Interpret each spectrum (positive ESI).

add_spectrum(id="F1", precursor=264.1950, z="1+", energy=30, mass=[57.0709,81.0707,82.0509,89.0238,93.0699,95.0863,100.0760,109.1014,133.1011,161.1317,177.1267,217.9522], h=[36,38,24,30,31,40,100,27,33,28,49,46], ion=["C4H9+","C6H9+","","","C7H9+","C7H11+","C5H10NO+","C8H13+","C10H13+","","",""])
Result: The ion is C16H26NO2+. Estimated probability 0.95. RT 13.5 min.
Structure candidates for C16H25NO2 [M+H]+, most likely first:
36% Cyclexanone, O=C1CCCC1(CCN1CCOCC1)C1=CCCC1
64% not listed

add_spectrum(id="F2", precursor=273.0748, z="1+", energy=30, mass=[57.0709,69.0707,75.0234,81.0707,83.0862,95.0863,97.0654,101.0603,111.0444,121.0291,149.1337,163.1485,165.0184,179.0335,202.9118,214.2166,227.1443,230.9048,241.0510,258.9027,259.0606,260.0643,273.0744], h=[5,3,2,3,4,5,3,3,4,5,3,3,5,3,2,4,2,3,42,3,100,4,31], ion=["","","","","","","","","C6H7O2+","C7H5O2+","","","C8H5O4+","","","","","","C14H9O4+ (CH4O lost)","","C14H11O5+ (CH2 lost)","","C15H13O5+ precursor"])
Result: Likely formula C15H12O5 ([M+H]+, ion C15H13O5+). Likely class: Benzene and substituted derivatives. Estimated probability 0.97. RT 12.4 min.
Structure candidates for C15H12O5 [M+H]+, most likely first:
18% methyl 2-hydroxy-5-(2-hydroxybenzoyl)benzoate, COC(=O)c1cc(C(=O)c2ccccc2O)ccc1O
82% not listed

add_spectrum(id="F3", precursor=279.1580, z="1+", energy=30, mass=[57.0708,69.0707,81.0707,85.0653,95.0854,97.0654,99.9849,107.0859,109.1014,119.0866,121.1011,123.0817,125.0595,149.0231,150.0273,163.1129,167.0844,190.8731,195.0808,208.8816,218.8675,219.1742,223.0755,226.8945,232.9247,233.0596,236.8786,240.9093,250.9325,251.0683,254.8882,264.8713], h=[22,7,7,5,7,8,4,5,8,4,8,5,6,100,8,7,7,9,7,26,6,32,37,22,10,5,17,7,7,7,12,14], ion=["C4H9+","C5H9+","C6H9+","C5H9O+","C7H11+","C6H9O+","","C8H11+","C8H13+","C9H11+","C9H13+","C8H11O+","C7H9O2+","C8H5O3+","","C11H15O+","","","C14H11O+ (C2H12O3 lost)","","","","","","","","","","","","",""])
Result: The ion is C16H23O4+. Estimated probability 0.99. RT 14.3 min.
Structure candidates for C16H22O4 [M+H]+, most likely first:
26% Dibutyl phthalate, CCCCOC(=O)c1ccccc1C(=O)OCCCC
3% Diisobutyl phthalate, CC(C)COC(=O)c1ccccc1C(=O)OCC(C)C
71% not listed

add_spectrum(id="F4", precursor=335.0903, z="1+", energy=30, mass=[121.0291,122.0316,149.0233,197.0598,241.0509,242.0517,335.0912], h=[100,4,3,2,65,4,96], ion=["C7H5O2+","","","","C14H9O4+ (C6H6O lost)","","C20H15O5+ precursor"])
Result: Tentative composition C20H15O5+. Estimated probability 0.84. RT 13.3 min.

add_spectrum(id="F5", precursor=143.1427, z="1+", energy=30, mass=[55.0792,57.0710,69.0708,71.9942,84.9605,97.1017,106.0602,116.9729], h=[17,100,87,33,31,20,19,44], ion=["","C4H9+ (C5H10O lost)","C5H9+ (C4H10O lost)","","","C7H13+ (C2H6O lost)","",""])
Result: The ion is C9H19O+. Estimated probability 1.00. RT 11.4 min.
Structure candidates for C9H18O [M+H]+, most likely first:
6% nonanal, CCCCCCCCC=O
4% 3,3,5-Trimethylcyclohexanol, CC1CC(O)CC(C)(C)C1
3% 2,6-Dimethylhept-5-en-1-ol, CC(C)=CCCC(C)CO
87% not listed

add_spectrum(id="F6", precursor=113.0961, z="1+", energy=30, mass=[55.0552,61.9036,67.0552,70.0295,82.0297,95.0863,96.0807], h=[21,19,27,37,32,100,33], ion=["C4H7+ (C3H6O lost)","","C5H7+ (C2H6O lost)","","","C7H11+ (H2O lost)",""])
Result: Likely formula C7H12O ([M+H]+, ion C7H13O+). Estimated probability 0.95. RT 12.9 min.
Structure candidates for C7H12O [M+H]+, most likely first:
36% 2-methylcyclohexanone, CC1CCCCC1=O
9% Cyclohexanecarboxaldehyde, O=CC1CCCCC1
55% not listed

add_spectrum(id="F7", precursor=219.1737, z="1+", energy=30, mass=[53.0394,57.0708,141.0006,161.1334,163.1126,203.1422,219.1746], h=[1,8,2,1,3,1,100], ion=["C4H5+","C4H9+","","C12H17+ (C3H6O lost)","C11H15O+ (C4H8 lost)","","C15H23O+ precursor"])
Result: Likely formula C15H22O ([M+H]+, ion C15H23O+). Estimated probability 0.92. RT 15.2 min.
Structure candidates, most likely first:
35% 3,5-Di-tert-butylbenzaldehyde, CC(C)(C)c1cc(C=O)cc(C(C)(C)C)c1 as [M+H]+
8% 3,5-Di-tert-butyl-4-hydroxybenzyl alcohol, CC(C)(C)c1cc(CO)cc(C(C)(C)C)c1O as [M+H-H2O]+
57% not listed

add_spectrum(id="F8", precursor=331.1164, z="1+", energy=30, mass=[57.0709,58.0660,61.0112,67.0552,69.0707,71.0864,75.0265,77.0057,81.0707,83.0862,85.1018,93.0368,95.0160,97.1017,98.9845,101.0603,105.0339,107.0534,109.1014,111.0445,117.0738,121.0290,125.0967,129.0553,131.0886,135.0833,145.1044,149.0595,165.0546,166.0587,167.1438,176.9881,223.0634,231.2113,277.2171,299.2767], h=[9,8,4,4,4,8,9,5,4,6,6,11,8,7,50,7,21,4,5,11,14,33,6,8,7,4,4,100,81,5,5,5,10,6,5,6], ion=["C4H9+","","","","","C5H11+","","","C6H9+","C6H11+","C6H13+","","","C7H13+","","C5H9O2+","C7H5O+","","C8H13+","C6H7O2+","","C7H5O2+","C8H13O+","C6H9O3+","","","","C9H9O2+","C9H9O3+","","","","","","",""])
Result: Likely formula C18H18O6 ([M+H]+, ion C18H19O6+). Estimated probability 0.95. RT 14.5 min.
Structure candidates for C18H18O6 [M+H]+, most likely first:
7% O=C(OCCOCCOC(=O)c1ccc(O)cc1)c1ccccc1 (in silico)
3% O=C(OCCOCCOC(=O)c1ccccc1O)c1ccccc1 (in silico)
90% not listed

add_spectrum(id="F9", precursor=349.1060, z="1+", energy=30, mass=[57.0709,71.0864,85.1018,121.0290,122.0317,136.0626,255.0656,307.0962,331.0954,332.0983,349.1065], h=[8,6,4,100,3,8,37,6,17,6,57], ion=["","","","C7H5O2+","","","C15H11O4+ (C6H6O lost)","","","","C21H17O5+ precursor"])
Result: Likely formula C21H16O5 ([M+H]+, ion C21H17O5+). Estimated probability 0.90. RT 13.7 min.

add_spectrum(id="F10", precursor=304.2110, z="1+", energy=30, mass=[57.0709,58.0660,69.0707,81.0707,88.0763,95.0854,99.0808,107.0859,111.1178,123.1167,128.9246,187.1493,201.8659,205.1592,223.1679,248.9015,251.7223,281.9119], h=[14,24,39,21,13,17,17,22,100,16,15,38,16,26,45,18,17,15], ion=["C4H9+","","C5H9+","C6H9+","","C7H11+","C6H11O+","C8H11+","C8H15+","C9H15+","","C14H19+","","C14H21O+ (CH9NO4 lost)","","","",""])
Result: The ion is C15H30NO5+. Estimated probability 0.94. RT 12.3 min.

add_spectrum(id="F11", precursor=288.2886, z="1+", energy=30, mass=[57.0706,69.0707,70.0662,71.0863,85.1018,88.0762,95.0494,102.0552,106.0862,107.0491,111.1177,116.0710,119.0854,121.1011,135.0801,139.1129,175.0150,176.0184,232.0807,270.2801,288.2897], h=[3,1,1,1,1,3,1,1,13,1,1,2,6,1,2,1,3,2,1,1,100], ion=["C4H9+","C5H9+","C4H8N+","C5H11+","C6H13+","C4H10NO+","","","C4H12NO2+","","","","","C9H13+","","C9H15O+","","","","C17H36NO+ (H2O lost)","C17H38NO2+ precursor"])
Result: The ion is C17H38NO2+. Estimated probability 0.95. RT 14.2 min.

add_spectrum(id="F12", precursor=433.3298, z="1+", energy=30, mass=[54.9059,57.0710,71.0864,82.0304,85.1018,89.0605,97.0654,99.0443,101.0603,102.0553,111.0810,115.0753,123.0804,133.0866,149.0233,150.0273,167.0331,169.0850,237.9960,239.0656,295.7530,304.2030,340.2762], h=[5,57,100,5,82,12,12,7,6,44,6,6,10,6,81,7,7,6,4,61,6,12,6], ion=["","C4H9+","C5H11+","","C6H13+","","C6H9O+","C5H7O2+","C5H9O2+","","C7H11O+","C6H11O2+","C8H11O+","","C8H5O3+","","","","","","","",""])
Result: The ion is C27H45O4+. Estimated probability 1.00. RT 11.9 min.

add_spectrum(id="F13", precursor=252.1561, z="1+", energy=30, mass=[55.0552,57.0709,58.0660,59.0498,69.0707,71.0863,81.0707,83.0862,85.1018,97.1017,98.9845,105.0706,107.0859,109.1014,119.0866,121.1011,123.0804,135.0804,141.0549,141.8528,151.1138,159.1158,177.1290,191.1786,193.1214,197.1175,219.0488,221.2609,235.0976,252.1578], h=[5,31,8,7,8,29,8,11,12,11,30,5,6,9,6,9,9,5,10,5,5,7,6,6,9,16,7,6,11,100], ion=["C4H7+","C4H9+","C3H8N+","C3H7O+","C5H9+","C5H11+","C6H9+","C6H11+","C6H13+","C7H13+","","C8H9+","C8H11+","C8H13+","C9H11+","C9H13+","C8H11O+","C9H11O+","C7H9O3+","","","","C12H17O+ (H6NNaO2 lost)","","C10H18NaO2+ (C2H5NO lost)","C11H17O3+ (CH6NNa lost)","","","","C12H23NNaO3+ precursor"])
Result: Likely formula C12H23NO3 ([M+Na]+, ion C12H23NNaO3+). Likely class: Fatty Acyls. Another ion of the same compound would help confirm this. Estimated probability 0.92. RT 11.9 min.

add_spectrum(id="F14", precursor=107.0492, z="1+", energy=30, mass=[53.0394,79.0550,91.0544,105.0451,107.0492], h=[6,14,4,3,100], ion=["C4H5+ (C3H2O lost)","C6H7+ (CO lost)","","",""])
Result: The ion is C7H7O+. Estimated probability 0.92. RT 12.0 min.

add_spectrum(id="F15", precursor=158.1536, z="1+", energy=30, mass=[57.0710,72.0452,73.0402,84.9605,102.0915,102.9707,114.0554,125.9852,158.1550], h=[3,6,1,16,18,1,3,1,100], ion=["C4H9+","C3H6NO+ (C6H14 lost)","","","C5H12NO+ (C4H8 lost)","","","","C9H20NO+ precursor"])
Result: Likely formula C9H19NO ([M+H]+, ion C9H20NO+). Estimated probability 0.91. RT 12.9 min.
Structure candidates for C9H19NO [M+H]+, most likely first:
6% N,N-dimethylheptanamide, CCCCCCC(=O)N(C)C
5% N,N-dibutylformamide, CCCCN(C=O)CCCC
89% not listed

add_spectrum(id="F16", precursor=215.1635, z="1+", energy=30, mass=[53.0394,55.0552,57.0709,58.0660,67.0547,69.0707,71.0499,74.0971,81.0706,83.0861,85.0653,93.0708,95.0862,97.0654,105.0696,109.1013,111.1177,119.0853,121.1009,133.1011,137.1330,141.0006,142.0035,151.1488,158.0264,159.0301,161.1328,169.1601,171.1494,177.1312,177.9569,196.1707,197.1543,198.1849,200.9739,215.1651], h=[14,9,55,12,12,28,17,15,52,35,12,12,100,18,9,38,12,10,33,9,11,90,11,48,46,12,26,10,11,15,9,11,11,14,10,40], ion=["C4H5+","C4H7+","C4H9+","","C5H7+","C5H9+","C4H7O+","","C6H9+","C6H11+","C5H9O+","C7H9+","C7H11+","C6H9O+","C8H9+","C8H13+","C8H15+","C9H11+ (C3H12O3 lost)","C9H13+ (C3H10O3 lost)","C10H13+ (C2H10O3 lost)","C10H17+ (C2H6O3 lost)","","","C11H19+ (CH2O2 + H2O lost)","","","C12H17+ (3 H2O lost)","C11H21O+ (CH2O2 lost)","","","","","C12H21O2+ (H2O lost)","","","C12H23O3+ precursor"])
Result: Likely formula C12H22O3 ([M+H]+, ion C12H23O3+). Estimated probability 0.98. RT 13.0 min.

add_spectrum(id="F17", precursor=318.2993, z="1+", energy=30, mass=[55.0552,57.0708,58.0660,59.0502,61.0288,63.0079,71.0863,77.0237,83.0862,85.1018,88.0763,95.0863,97.1017,99.0443,101.0603,111.0444,114.0727,119.0705,123.0804,135.0610,163.1485,256.2638,257.2628,274.2727,281.2621,282.2617,300.2909,318.3022], h=[2,10,2,1,1,1,7,2,2,5,3,3,1,2,3,2,2,3,2,2,2,42,3,3,3,21,3,100], ion=["C4H7+","C4H9+","C3H8N+","","","","C5H11+","C2H5O3+","","C6H13+","C4H10NO+","C7H11+","","C5H7O2+","C5H9O2+","","","C5H11O3+","C8H11O+","","","C16H34NO+ (C2H6O2 lost)","","","","","C18H38NO2+ (H2O lost)","C18H40NO3+ precursor"])
Result: The ion is C18H40NO3+. Estimated probability 0.99. RT 13.9 min.

add_spectrum(id="F18", precursor=236.1638, z="1+", energy=30, mass=[57.0709,58.0660,59.0502,71.0500,81.0707,86.0970,95.0863,97.0654,107.0859,109.1014,121.0657,123.0804,131.0853,135.0803,141.0008,149.0957,150.1005,151.0750,159.0663,163.0379,173.0963,175.1120,177.0909,179.0701,180.0740,190.1225,191.1435,201.1279,217.1214,219.1379,220.1414,223.0667], h=[26,3,6,9,3,9,3,4,4,3,3,3,6,27,9,72,2,3,2,5,5,13,2,14,4,7,4,19,3,100,7,3], ion=["C4H9+","","C3H7O+","C4H7O+","","","","C6H9O+","","","","","C10H11+","C9H11O+","","C10H13O+ (C4H9NO lost)","","","","","C12H13O+ (C2H9NO lost)","C12H15O+ (C2H7NO lost)","","","","C12H16NO+ (C2H6O lost)","C13H19O+ (CH3NO lost)","C14H17O+ (H2O + NH3 lost)","","C14H19O2+ (NH3 lost)","",""])
Result: Likely formula C14H18O2 ([M+NH4]+, ion C14H22NO2+). Estimated probability 0.96. RT 13.5 min.

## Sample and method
Organism: Homo sapiens
Mass spectrometer: Agilent 6545 QTOF
Preparation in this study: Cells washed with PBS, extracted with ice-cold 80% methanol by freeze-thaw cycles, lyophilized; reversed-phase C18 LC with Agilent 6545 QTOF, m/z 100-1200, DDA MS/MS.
Extract: 80% methanol
Material: breast cancer cells
Genotype: control (empty vector)
Strain: MDA-MB-231
Sample: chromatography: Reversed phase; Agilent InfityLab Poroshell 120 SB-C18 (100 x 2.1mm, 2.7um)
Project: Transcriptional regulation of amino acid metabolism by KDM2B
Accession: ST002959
